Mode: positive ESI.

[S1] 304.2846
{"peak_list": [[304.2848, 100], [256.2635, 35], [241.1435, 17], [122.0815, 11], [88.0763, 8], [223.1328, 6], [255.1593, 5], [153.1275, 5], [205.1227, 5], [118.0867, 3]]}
Ion formula C17H38NO3+; adduct and structure open. (p = 0.95). Elutes at 554 s.
Annotated peaks: 304.2848 C17H38NO3+ (precursor); 256.2635 C16H34NO+; 153.1275 C10H17O+; 122.0815 C4H12NO3+; 118.0867 C5H12NO2+; 88.0763 C4H10NO+
Ranked candidates for C17H37NO3 [M+H]+: N,N-bis(2-hydroxyethyl)tridecan-1-amine oxide, CCCCCCCCCCCCC[N+]([O-])(CCO)CCO (0.39); not listed (0.61)

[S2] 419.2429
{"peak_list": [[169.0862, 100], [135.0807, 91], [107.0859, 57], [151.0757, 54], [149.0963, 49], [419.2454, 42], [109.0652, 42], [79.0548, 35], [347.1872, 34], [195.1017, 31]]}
Ion formula C24H35O6+; adduct and structure open. (p = 1.00). Elutes at 555 s.
Annotated peaks: 419.2454 C24H35O6+ (precursor); 347.1872 C20H27O5+; 195.1017 C11H15O3+; 169.0862 C9H13O3+; 151.0757 C9H11O2+; 149.0963 C10H13O+; 135.0807 C9H11O+; 109.0652 C7H9O+; 107.0859 C8H11+; 79.0548 C6H7+

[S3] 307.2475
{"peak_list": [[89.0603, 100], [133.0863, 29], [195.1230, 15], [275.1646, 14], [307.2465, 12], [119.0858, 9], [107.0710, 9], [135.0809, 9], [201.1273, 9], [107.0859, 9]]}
Ion C16H35O5+, likely [M+H]+ of C16H34O5; structure open. (p = 0.95). Elutes at 555 s.
Annotated peaks: 307.2465 C16H35O5+ (precursor); 195.1230 C8H19O5+; 135.0809 C9H11O+; 133.0863 C6H13O3+; 119.0858 C9H11+; 107.0859 C8H11+; 107.0710 C4H11O3+; 89.0603 C4H9O2+
Ranked candidates for C16H34O5 [M+H]+: CCCCCCCCOCCOCCOCCOCCO (0.10); not listed (0.90)

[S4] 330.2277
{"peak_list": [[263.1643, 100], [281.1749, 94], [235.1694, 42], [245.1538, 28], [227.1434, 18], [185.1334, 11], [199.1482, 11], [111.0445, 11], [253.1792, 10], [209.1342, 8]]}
Ion C17H32NO5+, likely [M+NH4]+ of C17H28O5; structure open. (p = 0.98). Elutes at 556 s.
Annotated peaks: 281.1749 C16H25O4+; 263.1643 C16H23O3+; 245.1538 C16H21O2+; 235.1694 C15H23O2+; 227.1434 C16H19O+; 199.1482 C15H19+; 185.1334 C14H17+; 111.0445 C6H7O2+

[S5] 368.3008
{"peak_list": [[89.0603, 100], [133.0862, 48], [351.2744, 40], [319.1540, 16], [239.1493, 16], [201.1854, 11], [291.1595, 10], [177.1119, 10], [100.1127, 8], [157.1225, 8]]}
Ion C18H42NO6+, likely [M+NH4]+ of C18H38O6; structure open. (p = 0.95). Elutes at 557 s.
Annotated peaks: 351.2744 C18H39O6+; 239.1493 C10H23O6+; 201.1854 C12H25O2+; 177.1119 C8H17O4+; 157.1225 C9H17O2+; 133.0862 C6H13O3+; 89.0603 C4H9O2+
Ranked candidates for C18H38O6 [M+NH4]+: 3,6,9,12,15-Pentaoxatricosan-1-ol, CCCCCCCCOCCOCCOCCOCCOCCO (0.13); not listed (0.87)

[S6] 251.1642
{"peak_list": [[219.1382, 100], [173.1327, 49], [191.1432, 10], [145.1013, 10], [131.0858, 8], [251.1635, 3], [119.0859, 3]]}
Ion formula C15H23O3+; adduct and structure open. (p = 1.00). Elutes at 559 s.
Annotated peaks: 251.1635 C15H23O3+ (precursor); 219.1382 C14H19O2+; 191.1432 C13H19O+; 173.1327 C13H17+; 145.1013 C11H13+; 131.0858 C10H11+

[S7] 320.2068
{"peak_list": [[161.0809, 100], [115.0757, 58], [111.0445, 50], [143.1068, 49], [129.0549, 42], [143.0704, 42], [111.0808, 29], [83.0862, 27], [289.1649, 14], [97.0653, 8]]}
Ion formula C15H30NO6+; adduct and structure open. (p = 1.00). Elutes at 561 s.
Annotated peaks: 289.1649 C14H25O6+; 161.0809 C7H13O4+; 143.1068 C8H15O2+; 143.0704 C7H11O3+; 129.0549 C6H9O3+; 115.0757 C6H11O2+; 111.0808 C7H11O+; 111.0445 C6H7O2+; 97.0653 C6H9O+; 83.0862 C6H11+

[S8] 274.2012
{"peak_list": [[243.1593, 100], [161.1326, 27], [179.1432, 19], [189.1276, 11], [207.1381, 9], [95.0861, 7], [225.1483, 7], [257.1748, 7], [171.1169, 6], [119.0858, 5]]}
Ion formula C14H28NO4+; adduct and structure open. (p = 1.00). Elutes at 563 s.
Annotated peaks: 257.1748 C14H25O4+; 243.1593 C13H23O4+; 225.1483 C13H21O3+; 207.1381 C13H19O2+; 189.1276 C13H17O+; 179.1432 C12H19O+; 171.1169 C13H15+; 161.1326 C12H17+; 119.0858 C9H11+; 95.0861 C7H11+

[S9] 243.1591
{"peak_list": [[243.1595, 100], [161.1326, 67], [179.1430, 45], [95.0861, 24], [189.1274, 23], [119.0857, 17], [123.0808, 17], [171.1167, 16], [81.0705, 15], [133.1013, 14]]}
Ion formula C13H23O4+; adduct and structure open. (p = 1.00) May be an in-source fragment of S8. Elutes at 563 s.
Annotated peaks: 243.1595 C13H23O4+ (precursor); 189.1274 C13H17O+; 179.1430 C12H19O+; 171.1167 C13H15+; 161.1326 C12H17+; 133.1013 C10H13+; 123.0808 C8H11O+; 119.0857 C9H11+; 95.0861 C7H11+; 81.0705 C6H9+

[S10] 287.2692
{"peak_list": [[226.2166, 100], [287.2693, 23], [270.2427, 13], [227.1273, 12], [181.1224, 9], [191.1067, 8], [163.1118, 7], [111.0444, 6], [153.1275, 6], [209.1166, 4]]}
Ion C16H35N2O2+, likely [M+H]+ of C16H34N2O2; structure open. (p = 0.94). Elutes at 569 s.
Annotated peaks: 287.2693 C16H35N2O2+ (precursor); 270.2427 C16H32NO2+; 226.2166 C14H28NO+; 153.1275 C10H17O+; 111.0444 C6H7O2+

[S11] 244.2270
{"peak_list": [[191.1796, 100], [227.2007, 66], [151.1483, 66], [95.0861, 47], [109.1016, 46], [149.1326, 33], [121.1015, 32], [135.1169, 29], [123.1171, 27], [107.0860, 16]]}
Ion formula C14H30NO2+; adduct and structure open. (p = 1.00). Elutes at 569 s.
Annotated peaks: 227.2007 C14H27O2+; 191.1796 C14H23+; 151.1483 C11H19+; 149.1326 C11H17+; 123.1171 C9H15+; 121.1015 C9H13+; 109.1016 C8H13+; 107.0860 C8H11+; 95.0861 C7H11+

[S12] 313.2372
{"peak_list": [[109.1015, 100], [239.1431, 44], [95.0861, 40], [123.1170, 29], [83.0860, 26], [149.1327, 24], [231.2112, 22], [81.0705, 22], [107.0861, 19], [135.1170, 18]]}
Ion formula C18H33O4+; adduct and structure open. (p = 1.00). Elutes at 569 s.
Annotated peaks: 231.2112 C17H27+; 149.1327 C11H17+; 135.1170 C10H15+; 123.1170 C9H15+; 109.1015 C8H13+; 107.0861 C8H11+; 95.0861 C7H11+; 83.0860 C6H11+; 81.0705 C6H9+

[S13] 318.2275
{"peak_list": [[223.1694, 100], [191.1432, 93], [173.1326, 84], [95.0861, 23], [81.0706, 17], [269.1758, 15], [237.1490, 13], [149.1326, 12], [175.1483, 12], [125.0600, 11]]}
Ion formula C16H32NO5+; adduct and structure open. (p = 1.00). Elutes at 572 s.
Annotated peaks: 269.1758 C15H25O4+; 237.1490 C14H21O3+; 223.1694 C14H23O2+; 191.1432 C13H19O+; 175.1483 C13H19+; 173.1326 C13H17+; 149.1326 C11H17+; 125.0600 C7H9O2+; 95.0861 C7H11+; 81.0706 C6H9+

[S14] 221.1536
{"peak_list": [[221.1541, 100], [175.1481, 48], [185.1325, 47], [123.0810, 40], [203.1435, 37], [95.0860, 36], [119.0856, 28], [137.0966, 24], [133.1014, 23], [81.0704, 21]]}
Ion formula C14H21O2+; adduct and structure open. (p = 1.00). Elutes at 575 s.
Annotated peaks: 221.1541 C14H21O2+ (precursor); 203.1435 C14H19O+; 185.1325 C14H17+; 175.1481 C13H19+; 137.0966 C9H13O+; 133.1014 C10H13+; 123.0810 C8H11O+; 119.0856 C9H11+; 95.0860 C7H11+; 81.0704 C6H9+

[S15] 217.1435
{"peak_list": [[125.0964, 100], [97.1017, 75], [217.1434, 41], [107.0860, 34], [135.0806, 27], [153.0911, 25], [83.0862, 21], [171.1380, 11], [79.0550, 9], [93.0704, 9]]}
Ion formula C11H21O4+; adduct and structure open. May be an in-source fragment. (p = 1.00). Elutes at 575 s.
Annotated peaks: 217.1434 C11H21O4+ (precursor); 171.1380 C10H19O2+; 153.0911 C9H13O2+; 135.0806 C9H11O+; 125.0964 C8H13O+; 107.0860 C8H11+; 97.1017 C7H13+; 93.0704 C7H9+; 83.0862 C6H11+; 79.0550 C6H7+

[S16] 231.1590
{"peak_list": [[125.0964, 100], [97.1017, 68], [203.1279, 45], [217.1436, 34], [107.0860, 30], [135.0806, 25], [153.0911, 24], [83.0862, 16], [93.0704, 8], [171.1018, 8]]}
Level 3: related to the [M+H]+ ion of Azelaic acid, O=C(O)CCCCCCCC(=O)O, with +C3H6 (+42.0470 Da). Formula C12H22O4, [M+H]+. The link is tentative. Elutes at 576 s.
Annotated peaks: 171.1018 C9H15O3+; 153.0911 C9H13O2+; 135.0806 C9H11O+; 125.0964 C8H13O+; 107.0860 C8H11+; 97.1017 C7H13+; 93.0704 C7H9+; 83.0862 C6H11+

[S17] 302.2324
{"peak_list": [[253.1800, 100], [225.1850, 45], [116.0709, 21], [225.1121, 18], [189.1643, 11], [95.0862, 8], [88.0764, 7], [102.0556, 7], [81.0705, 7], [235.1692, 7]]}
Ion formula C16H32NO4+; adduct and structure open. (p = 0.98). Elutes at 576 s.
Annotated peaks: 253.1800 C15H25O3+; 235.1692 C15H23O2+; 225.1850 C14H25O2+; 189.1643 C14H21+; 95.0862 C7H11+; 81.0705 C6H9+

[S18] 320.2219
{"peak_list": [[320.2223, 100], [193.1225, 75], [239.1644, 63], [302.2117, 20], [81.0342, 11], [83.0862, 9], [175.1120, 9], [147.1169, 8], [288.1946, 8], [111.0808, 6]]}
Ion formula C19H30NO3+; adduct and structure open. (p = 0.98). Elutes at 577 s.
Annotated peaks: 320.2223 C19H30NO3+ (precursor); 302.2117 C19H28NO2+; 239.1644 C14H23O3+; 193.1225 C12H17O2+; 175.1120 C12H15O+; 147.1169 C11H15+; 111.0808 C7H11O+; 83.0862 C6H11+; 81.0342 C5H5O+

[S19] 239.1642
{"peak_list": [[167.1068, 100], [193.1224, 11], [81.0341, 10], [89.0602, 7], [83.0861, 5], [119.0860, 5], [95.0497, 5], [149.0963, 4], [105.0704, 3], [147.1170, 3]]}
Ion formula C14H23O3+; adduct and structure open. (p = 1.00). Elutes at 577 s.
Annotated peaks: 193.1224 C12H17O2+; 167.1068 C10H15O2+; 119.0860 C9H11+; 95.0497 C6H7O+; 83.0861 C6H11+; 81.0341 C5H5O+

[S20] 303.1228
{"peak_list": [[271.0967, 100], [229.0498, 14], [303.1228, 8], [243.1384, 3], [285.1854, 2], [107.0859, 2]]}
Best formula C17H18O5 as [M+H]+; not identified further. Elutes at 577 s.
Annotated peaks: 303.1228 C17H19O5+ (precursor); 271.0967 C16H15O4+; 229.0498 C13H9O4+

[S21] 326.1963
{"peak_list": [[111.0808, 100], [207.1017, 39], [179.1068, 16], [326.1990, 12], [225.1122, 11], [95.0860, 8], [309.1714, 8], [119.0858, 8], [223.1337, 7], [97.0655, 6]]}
Tentative composition C17H28NO5+. (p = 0.88). Elutes at 579 s.
Annotated peaks: 326.1990 C17H28NO5+ (precursor); 225.1122 C12H17O4+; 223.1337 C13H19O3+; 207.1017 C12H15O3+; 179.1068 C11H15O2+; 119.0858 C9H11+; 111.0808 C7H11O+; 97.0655 C6H9O+; 95.0860 C7H11+

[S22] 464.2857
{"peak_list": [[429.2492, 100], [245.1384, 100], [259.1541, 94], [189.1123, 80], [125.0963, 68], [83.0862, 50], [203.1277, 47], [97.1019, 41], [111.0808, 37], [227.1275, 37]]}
Ion formula C22H42NO9+; adduct and structure open. (p = 1.00). Elutes at 580 s.
Annotated peaks: 429.2492 C22H37O8+; 259.1541 C13H23O5+; 245.1384 C12H21O5+; 227.1275 C12H19O4+; 203.1277 C10H19O4+; 189.1123 C9H17O4+; 125.0963 C8H13O+; 111.0808 C7H11O+; 97.1019 C7H13+; 83.0862 C6H11+

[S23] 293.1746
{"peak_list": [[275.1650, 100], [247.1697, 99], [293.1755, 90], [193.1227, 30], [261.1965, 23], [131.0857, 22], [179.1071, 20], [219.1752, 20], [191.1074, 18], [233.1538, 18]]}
Ion C17H25O4+, likely [M+H]+ of C17H24O4; structure open. (p = 0.84). Elutes at 580 s.
Annotated peaks: 293.1755 C17H25O4+ (precursor); 275.1650 C17H23O3+; 247.1697 C16H23O2+; 233.1538 C15H21O2+; 219.1752 C15H23O+; 193.1227 C12H17O2+; 191.1074 C12H15O2+; 179.1071 C11H15O2+; 131.0857 C10H11+

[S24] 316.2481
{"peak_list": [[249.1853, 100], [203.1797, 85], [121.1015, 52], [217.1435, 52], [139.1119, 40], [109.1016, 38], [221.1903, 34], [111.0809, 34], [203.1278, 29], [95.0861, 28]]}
Ion formula C17H34NO4+; adduct and structure open. (p = 1.00). Elutes at 581 s.
Annotated peaks: 249.1853 C16H25O2+; 221.1903 C15H25O+; 217.1435 C11H21O4+; 203.1797 C15H23+; 203.1278 C10H19O4+; 139.1119 C9H15O+; 121.1015 C9H13+; 111.0809 C7H11O+; 109.1016 C8H13+; 95.0861 C7H11+

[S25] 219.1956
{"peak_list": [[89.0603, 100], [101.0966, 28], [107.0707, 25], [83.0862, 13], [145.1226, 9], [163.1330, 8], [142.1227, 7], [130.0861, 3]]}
Ion formula C12H27O3+; adduct and structure open. (p = 1.00). Elutes at 581 s.
Annotated peaks: 163.1330 C8H19O3+; 145.1226 C8H17O2+; 107.0707 C4H11O3+; 101.0966 C6H13O+; 83.0862 C6H11+

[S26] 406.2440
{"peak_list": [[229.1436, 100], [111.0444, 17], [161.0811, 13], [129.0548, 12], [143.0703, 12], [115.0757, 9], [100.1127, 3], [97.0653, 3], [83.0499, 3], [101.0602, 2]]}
Ion C19H36NO8+, likely [M+NH4]+ of C19H32O8; structure open. (p = 0.98). Elutes at 581 s.
Annotated peaks: 229.1436 C12H21O4+; 161.0811 C7H13O4+; 143.0703 C7H11O3+; 129.0548 C6H9O3+; 115.0757 C6H11O2+; 111.0444 C6H7O2+
Ranked candidates for C19H32O8 [M+NH4]+: COC(=O)CCCCC(=O)OCC(C)(C)COC(=O)CCCCC(=O)OC (in silico) (0.12); not listed (0.88)

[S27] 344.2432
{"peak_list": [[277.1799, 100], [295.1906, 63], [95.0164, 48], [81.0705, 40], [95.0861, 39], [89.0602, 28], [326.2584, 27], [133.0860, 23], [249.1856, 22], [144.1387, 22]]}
Ion formula C18H34NO5+; adduct and structure open. (p = 0.99). Elutes at 583 s.
Annotated peaks: 295.1906 C17H27O4+; 277.1799 C17H25O3+; 249.1856 C16H25O2+; 95.0861 C7H11+; 81.0705 C6H9+

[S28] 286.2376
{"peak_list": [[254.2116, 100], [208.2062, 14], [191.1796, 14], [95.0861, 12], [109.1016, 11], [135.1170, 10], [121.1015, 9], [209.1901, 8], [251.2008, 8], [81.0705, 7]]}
Ion formula C16H32NO3+; adduct and structure open. (p = 1.00). Elutes at 585 s.
Annotated peaks: 254.2116 C15H28NO2+; 251.2008 C16H27O2+; 209.1901 C14H25O+; 208.2062 C14H26N+; 191.1796 C14H23+; 135.1170 C10H15+; 121.1015 C9H13+; 109.1016 C8H13+; 95.0861 C7H11+; 81.0705 C6H9+

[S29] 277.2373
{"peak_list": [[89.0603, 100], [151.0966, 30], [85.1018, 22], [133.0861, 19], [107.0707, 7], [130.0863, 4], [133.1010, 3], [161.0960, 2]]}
Ion formula C15H33O4+; adduct and structure open. Class: Organooxygen compounds. (p = 1.00). Elutes at 585 s.
Annotated peaks: 151.0966 C6H15O4+; 107.0707 C4H11O3+; 85.1018 C6H13+

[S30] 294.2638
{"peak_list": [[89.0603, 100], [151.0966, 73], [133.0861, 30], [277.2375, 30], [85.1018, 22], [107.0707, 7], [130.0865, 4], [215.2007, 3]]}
Ion C15H36NO4+, likely [M+NH4]+ of C15H32O4; structure open. Class: Organooxygen compounds. (p = 0.99). Elutes at 585 s.
Annotated peaks: 277.2375 C15H33O4+; 151.0966 C6H15O4+; 107.0707 C4H11O3+; 85.1018 C6H13+
Ranked candidates for C15H32O4 [M+NH4]+: 2-[2-(2-nonoxyethoxy)ethoxy]ethanol, CCCCCCCCCOCCOCCOCCO (0.45); 2-[2-[2-(7-methyloctoxy)ethoxy]ethoxy]ethanol, CC(C)CCCCCCOCCOCCOCCO (0.04); not listed (0.51)

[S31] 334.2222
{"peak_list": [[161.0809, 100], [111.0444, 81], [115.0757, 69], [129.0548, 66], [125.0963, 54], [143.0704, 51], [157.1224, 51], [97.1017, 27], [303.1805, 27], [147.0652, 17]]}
Ion C16H32NO6+, likely [M+NH4]+ of C16H28O6; structure open. (p = 1.00). Elutes at 586 s.
Annotated peaks: 303.1805 C15H27O6+; 161.0809 C7H13O4+; 157.1224 C9H17O2+; 147.0652 C6H11O4+; 143.0704 C7H11O3+; 129.0548 C6H9O3+; 125.0963 C8H13O+; 115.0757 C6H11O2+; 111.0444 C6H7O2+; 97.1017 C7H13+

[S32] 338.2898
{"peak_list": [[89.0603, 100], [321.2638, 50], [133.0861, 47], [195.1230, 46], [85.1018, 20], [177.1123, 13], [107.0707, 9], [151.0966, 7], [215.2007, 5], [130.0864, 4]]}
Ion C17H40NO5+, likely [M+NH4]+ of C17H36O5; structure open. Class: Organooxygen compounds. (p = 1.00). Elutes at 586 s.
Annotated peaks: 321.2638 C17H37O5+; 195.1230 C8H19O5+; 151.0966 C6H15O4+; 107.0707 C4H11O3+; 85.1018 C6H13+
Ranked candidates for C17H36O5 [M+NH4]+: 2-[2-[2-(2-nonoxyethoxy)ethoxy]ethoxy]ethanol, CCCCCCCCCOCCOCCOCCOCCO (0.34); 2-[2-[2-[2-(7-methyloctoxy)ethoxy]ethoxy]ethoxy]ethanol, CC(C)CCCCCCOCCOCCOCCOCCO (0.06); not listed (0.60)

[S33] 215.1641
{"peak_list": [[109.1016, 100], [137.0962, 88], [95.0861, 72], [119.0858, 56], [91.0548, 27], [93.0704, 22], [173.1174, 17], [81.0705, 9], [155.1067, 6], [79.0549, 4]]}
Ion formula C12H23O3+; adduct and structure open. (p = 1.00). Elutes at 587 s.
Annotated peaks: 173.1174 C9H17O3+; 155.1067 C9H15O2+; 137.0962 C9H13O+; 119.0858 C9H11+; 109.1016 C8H13+; 95.0861 C7H11+; 93.0704 C7H9+; 91.0548 C7H7+; 81.0705 C6H9+; 79.0549 C6H7+

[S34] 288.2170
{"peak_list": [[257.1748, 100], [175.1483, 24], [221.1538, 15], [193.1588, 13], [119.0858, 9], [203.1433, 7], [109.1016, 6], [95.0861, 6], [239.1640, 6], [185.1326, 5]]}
Ion formula C15H30NO4+; adduct and structure open. (p = 1.00). Elutes at 589 s.
Annotated peaks: 257.1748 C14H25O4+; 239.1640 C14H23O3+; 221.1538 C14H21O2+; 203.1433 C14H19O+; 193.1588 C13H21O+; 185.1326 C14H17+; 175.1483 C13H19+; 119.0858 C9H11+; 109.1016 C8H13+; 95.0861 C7H11+

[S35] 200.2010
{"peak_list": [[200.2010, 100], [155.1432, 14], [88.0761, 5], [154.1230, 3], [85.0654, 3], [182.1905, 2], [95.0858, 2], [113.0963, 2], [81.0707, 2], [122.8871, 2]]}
Ion C12H26NO+, likely [M+H]+ of C12H25NO; structure open. (p = 0.96). Elutes at 591 s.
Annotated peaks: 200.2010 C12H26NO+ (precursor); 182.1905 C12H24N+; 155.1432 C10H19O+; 113.0963 C7H13O+; 95.0858 C7H11+; 88.0761 C4H10NO+; 85.0654 C5H9O+; 81.0707 C6H9+
Ranked candidates for C12H25NO [M+H]+: Dodecanamide, CCCCCCCCCCCC(N)=O (0.46); not listed (0.54)

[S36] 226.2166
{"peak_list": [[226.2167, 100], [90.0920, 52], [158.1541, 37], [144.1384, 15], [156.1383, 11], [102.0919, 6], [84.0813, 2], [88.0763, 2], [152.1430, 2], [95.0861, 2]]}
Ion formula C14H28NO+; adduct and structure open. (p = 0.99). Elutes at 591 s.
Annotated peaks: 226.2167 C14H28NO+ (precursor); 158.1541 C9H20NO+; 156.1383 C9H18NO+; 152.1430 C10H18N+; 144.1384 C8H18NO+; 102.0919 C5H12NO+; 90.0920 C4H12NO+; 88.0763 C4H10NO+; 84.0813 C5H10N+

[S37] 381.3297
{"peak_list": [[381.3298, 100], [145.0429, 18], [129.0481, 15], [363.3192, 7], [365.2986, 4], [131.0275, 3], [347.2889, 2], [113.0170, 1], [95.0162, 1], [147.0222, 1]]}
Not annotated. Elutes at 592 s.

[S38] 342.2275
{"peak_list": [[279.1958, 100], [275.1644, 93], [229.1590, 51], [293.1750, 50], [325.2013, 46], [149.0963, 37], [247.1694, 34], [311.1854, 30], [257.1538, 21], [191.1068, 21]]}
Ion C18H32NO5+, likely [M+NH4]+ of C18H28O5; structure open. (p = 0.99). Elutes at 592 s.
Annotated peaks: 325.2013 C18H29O5+; 311.1854 C17H27O5+; 293.1750 C17H25O4+; 279.1958 C17H27O3+; 275.1644 C17H23O3+; 257.1538 C17H21O2+; 247.1694 C16H23O2+; 229.1590 C16H21O+; 149.0963 C10H13O+

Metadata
Acquired on: Q Exactive
Run type: pooled QC
Method: basic mobile phase
Title: 2D-DOM I
